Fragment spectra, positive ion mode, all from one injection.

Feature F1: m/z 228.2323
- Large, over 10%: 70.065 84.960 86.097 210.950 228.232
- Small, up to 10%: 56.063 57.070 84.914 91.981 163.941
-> Likely formula C14H29NO ([M+H]+, ion C14H30NO+). Observed at 27 s.
Peak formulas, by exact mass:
  m/z 57.070 C4H9+
  m/z 70.065 C4H8N+
  m/z 86.097 C5H12N+
  m/z 228.232 C14H30NO+ precursor
Ranked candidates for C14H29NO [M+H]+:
  Tetradecanamide, CCCCCCCCCCCCCC(N)=O (0.35)
  not listed (0.65)

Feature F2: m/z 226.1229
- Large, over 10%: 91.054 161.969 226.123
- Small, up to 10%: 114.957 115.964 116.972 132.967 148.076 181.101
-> Composition C15H16NO+; not identified further. Class: Benzene and substituted derivatives. Observed at 149 s.
Peak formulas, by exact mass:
  m/z 91.054 C7H7+
  m/z 148.076 C9H10NO+
  m/z 181.101 C14H13+
  m/z 226.123 C15H16NO+ precursor

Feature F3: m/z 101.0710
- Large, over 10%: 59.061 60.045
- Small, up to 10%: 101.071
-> Composition C4H9N2O+; not identified further. Class: Carboxylic acids and derivatives. Observed at 152 s.
Peak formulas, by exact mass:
  m/z 59.061 C2H7N2+
  m/z 60.045 C2H6NO+
  m/z 101.071 C4H9N2O+ precursor

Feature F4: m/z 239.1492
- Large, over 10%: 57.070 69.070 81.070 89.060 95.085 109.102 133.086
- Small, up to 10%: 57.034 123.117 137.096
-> Composition C10H23O6+; not identified further. Observed at 157 s.
Peak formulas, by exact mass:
  m/z 57.034 C3H5O+
  m/z 57.070 C4H9+
  m/z 69.070 C5H9+
  m/z 81.070 C6H9+
  m/z 89.060 C4H9O2+
  m/z 95.085 C7H11+
  m/z 109.102 C8H13+
  m/z 123.117 C9H15+
  m/z 133.086 C6H13O3+
  m/z 137.096 C9H13O+
Ranked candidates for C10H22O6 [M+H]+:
  pentaethylene glycol, OCCOCCOCCOCCOCCO (0.30)
  not listed (0.70)

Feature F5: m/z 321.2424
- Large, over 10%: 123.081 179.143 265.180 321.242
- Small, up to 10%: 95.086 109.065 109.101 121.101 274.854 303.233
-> Composition C20H33O3+; not identified further. Observed at 158 s.
Peak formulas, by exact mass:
  m/z 95.086 C7H11+
  m/z 109.065 C7H9O+
  m/z 109.101 C8H13+
  m/z 121.101 C9H13+
  m/z 123.081 C8H11O+
  m/z 179.143 C12H19O+
  m/z 265.180 C16H25O3+
  m/z 303.233 C20H31O2+
  m/z 321.242 C20H33O3+ precursor

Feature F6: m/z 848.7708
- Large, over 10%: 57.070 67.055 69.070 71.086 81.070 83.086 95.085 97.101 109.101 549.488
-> triacylglycerol; TG 50:2; C53H98O6; [M+NH4]+. Observed at 160 s.
Peak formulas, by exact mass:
  m/z 57.070 C4H9+
  m/z 67.055 C5H7+
  m/z 69.070 C5H9+
  m/z 71.086 C5H11+
  m/z 81.070 C6H9+
  m/z 83.086 C6H11+
  m/z 95.085 C7H11+
  m/z 97.101 C7H13+
  m/z 109.101 C8H13+
  m/z 549.488 C35H65O4+

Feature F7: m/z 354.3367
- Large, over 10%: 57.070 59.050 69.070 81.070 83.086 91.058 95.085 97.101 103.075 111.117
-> Composition C22H44NO2+; not identified further. Observed at 162 s.
Peak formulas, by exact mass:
  m/z 57.070 C4H9+
  m/z 59.050 C3H7O+
  m/z 69.070 C5H9+
  m/z 81.070 C6H9+
  m/z 83.086 C6H11+
  m/z 95.085 C7H11+
  m/z 97.101 C7H13+
  m/z 103.075 C5H11O2+
  m/z 111.117 C8H15+

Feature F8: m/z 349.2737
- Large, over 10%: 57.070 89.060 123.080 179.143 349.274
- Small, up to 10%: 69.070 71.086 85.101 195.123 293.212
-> Composition C22H37O3+; not identified further. Observed at 164 s.
Peak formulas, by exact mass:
  m/z 57.070 C4H9+
  m/z 69.070 C5H9+
  m/z 71.086 C5H11+
  m/z 85.101 C6H13+
  m/z 123.080 C8H11O+
  m/z 179.143 C12H19O+
  m/z 293.212 C18H29O3+
  m/z 349.274 C22H37O3+ precursor

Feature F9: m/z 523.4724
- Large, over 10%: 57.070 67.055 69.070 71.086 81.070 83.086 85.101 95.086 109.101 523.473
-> Composition C33H63O4+; not identified further. Class: Glycerolipids. Observed at 166 s.
Peak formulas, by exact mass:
  m/z 57.070 C4H9+
  m/z 67.055 C5H7+
  m/z 69.070 C5H9+
  m/z 71.086 C5H11+
  m/z 81.070 C6H9+
  m/z 83.086 C6H11+
  m/z 85.101 C6H13+
  m/z 95.086 C7H11+
  m/z 109.101 C8H13+
  m/z 523.473 C33H63O4+ precursor

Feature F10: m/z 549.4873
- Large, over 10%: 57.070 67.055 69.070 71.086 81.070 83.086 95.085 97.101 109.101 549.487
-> Composition C35H65O4+; not identified further. Class: Glycerolipids. Observed at 169 s.
Peak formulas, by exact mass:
  m/z 57.070 C4H9+
  m/z 67.055 C5H7+
  m/z 69.070 C5H9+
  m/z 71.086 C5H11+
  m/z 81.070 C6H9+
  m/z 83.086 C6H11+
  m/z 95.085 C7H11+
  m/z 97.101 C7H13+
  m/z 109.101 C8H13+
  m/z 549.487 C35H65O4+ precursor

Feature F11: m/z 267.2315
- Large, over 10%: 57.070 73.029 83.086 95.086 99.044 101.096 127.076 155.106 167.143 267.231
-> Composition C17H31O2+; not identified further. Observed at 169 s.
Peak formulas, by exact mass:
  m/z 57.070 C4H9+
  m/z 73.029 C3H5O2+
  m/z 83.086 C6H11+
  m/z 95.086 C7H11+
  m/z 99.044 C5H7O2+
  m/z 101.096 C6H13O+
  m/z 127.076 C7H11O2+
  m/z 155.106 C9H15O2+
  m/z 167.143 C11H19O+
  m/z 267.231 C17H31O2+ precursor

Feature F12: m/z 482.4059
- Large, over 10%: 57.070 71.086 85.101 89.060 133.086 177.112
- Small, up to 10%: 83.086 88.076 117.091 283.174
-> Likely formula C25H52O7 ([M+NH4]+, ion C25H56NO7+). Class: Organooxygen compounds. Observed at 170 s.
Peak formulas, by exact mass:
  m/z 57.070 C4H9+
  m/z 71.086 C5H11+
  m/z 83.086 C6H11+
  m/z 85.101 C6H13+
  m/z 117.091 C6H13O2+
  m/z 283.174 C12H27O7+
Ranked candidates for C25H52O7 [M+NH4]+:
  CCCCCCCCCCCCCOCCOCCOCCOCCOCCOCCO (0.30)
  CC(C)CCCCCCCCCCOCCOCCOCCOCCOCCOCCO (0.11)
  not listed (0.59)

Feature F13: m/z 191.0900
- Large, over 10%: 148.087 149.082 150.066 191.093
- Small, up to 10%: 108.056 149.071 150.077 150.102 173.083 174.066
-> Composition C9H11N4O+; not identified further. Observed at 175 s.
Peak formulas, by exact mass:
  m/z 108.056 C5H6N3+
  m/z 148.087 C8H10N3+
  m/z 149.071 C8H9N2O+
  m/z 149.082 C7H9N4+
  m/z 150.066 C7H8N3O+
  m/z 173.083 C9H9N4+
  m/z 174.066 C9H8N3O+
  m/z 191.093 C9H11N4O+ precursor

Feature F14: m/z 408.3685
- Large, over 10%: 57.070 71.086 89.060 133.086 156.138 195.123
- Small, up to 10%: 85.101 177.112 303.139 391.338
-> Composition C22H50NO5+; not identified further. Class: Organooxygen compounds. Observed at 175 s.
Peak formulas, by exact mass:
  m/z 57.070 C4H9+
  m/z 71.086 C5H11+
  m/z 85.101 C6H13+
  m/z 156.138 C9H18NO+
  m/z 195.123 C8H19O5+

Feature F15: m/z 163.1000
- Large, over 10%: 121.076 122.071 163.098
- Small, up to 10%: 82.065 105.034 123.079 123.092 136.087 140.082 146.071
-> Composition C8H11N4+; not identified further. Observed at 178 s.
Peak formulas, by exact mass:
  m/z 82.065 C5H8N+
  m/z 121.076 C7H9N2+
  m/z 122.071 C6H8N3+
  m/z 123.079 C6H9N3+•
  m/z 123.092 C7H11N2+
  m/z 136.087 C7H10N3+
  m/z 146.071 C8H8N3+
  m/z 163.098 C8H11N4+ precursor

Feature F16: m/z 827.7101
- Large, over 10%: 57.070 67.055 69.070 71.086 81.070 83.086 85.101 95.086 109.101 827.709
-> Likely formula C51H96O6 ([M+Na]+, ion C51H96NaO6+). Class: Glycerolipids. Observed at 189 s.
Peak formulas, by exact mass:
  m/z 57.070 C4H9+
  m/z 67.055 C5H7+
  m/z 69.070 C5H9+
  m/z 71.086 C5H11+
  m/z 81.070 C6H9+
  m/z 83.086 C6H11+
  m/z 85.101 C6H13+
  m/z 95.086 C7H11+
  m/z 109.101 C8H13+
  m/z 827.709 C51H96NaO6+ precursor

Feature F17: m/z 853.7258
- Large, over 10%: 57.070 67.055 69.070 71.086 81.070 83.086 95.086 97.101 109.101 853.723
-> Likely formula C53H98O6 ([M+Na]+, ion C53H98NaO6+). Class: Glycerolipids. Observed at 193 s.
Peak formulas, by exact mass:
  m/z 57.070 C4H9+
  m/z 67.055 C5H7+
  m/z 69.070 C5H9+
  m/z 71.086 C5H11+
  m/z 81.070 C6H9+
  m/z 83.086 C6H11+
  m/z 95.086 C7H11+
  m/z 97.101 C7H13+
  m/z 109.101 C8H13+
  m/z 853.723 C53H98NaO6+ precursor

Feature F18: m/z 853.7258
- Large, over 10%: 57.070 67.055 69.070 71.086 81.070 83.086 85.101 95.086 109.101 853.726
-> Likely formula C53H98O6 ([M+Na]+, ion C53H98NaO6+). Class: Glycerolipids. Observed at 223 s.
Peak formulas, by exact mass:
  m/z 57.070 C4H9+
  m/z 67.055 C5H7+
  m/z 69.070 C5H9+
  m/z 71.086 C5H11+
  m/z 81.070 C6H9+
  m/z 83.086 C6H11+
  m/z 85.101 C6H13+
  m/z 95.086 C7H11+
  m/z 109.101 C8H13+
  m/z 853.726 C53H98NaO6+ precursor

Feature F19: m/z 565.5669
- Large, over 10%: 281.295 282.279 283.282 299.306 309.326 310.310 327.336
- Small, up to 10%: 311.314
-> Likely formula C36H72N2O2 ([M+H]+, ion C36H73N2O2+). Class: Fatty Acyls. Observed at 248 s.
Peak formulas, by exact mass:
  m/z 281.295 C18H37N2+
  m/z 282.279 C18H36NO+
  m/z 299.306 C18H39N2O+
  m/z 309.326 C20H41N2+
  m/z 310.310 C20H40NO+
Ranked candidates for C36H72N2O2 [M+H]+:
  N-[2-(hexadecanoylamino)ethyl]octadecanamide, CCCCCCCCCCCCCCCCCC(=O)NCCNC(=O)CCCCCCCCCCCCCCC (0.57)
  not listed (0.43)

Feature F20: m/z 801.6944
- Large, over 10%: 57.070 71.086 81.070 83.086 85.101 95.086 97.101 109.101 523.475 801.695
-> Ion formula probably C49H94NaO6+. Observed at 270 s.
Peak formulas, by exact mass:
  m/z 57.070 C4H9+
  m/z 71.086 C5H11+
  m/z 81.070 C6H9+
  m/z 83.086 C6H11+
  m/z 85.101 C6H13+
  m/z 95.086 C7H11+
  m/z 97.101 C7H13+
  m/z 109.101 C8H13+
  m/z 801.695 C49H94NaO6+ precursor

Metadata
Instrument: Q Exactive
Run type: blank
Method: C18 RP-UHPLC positive, Q Exactive
Study: cheese cultures - Jan 2018
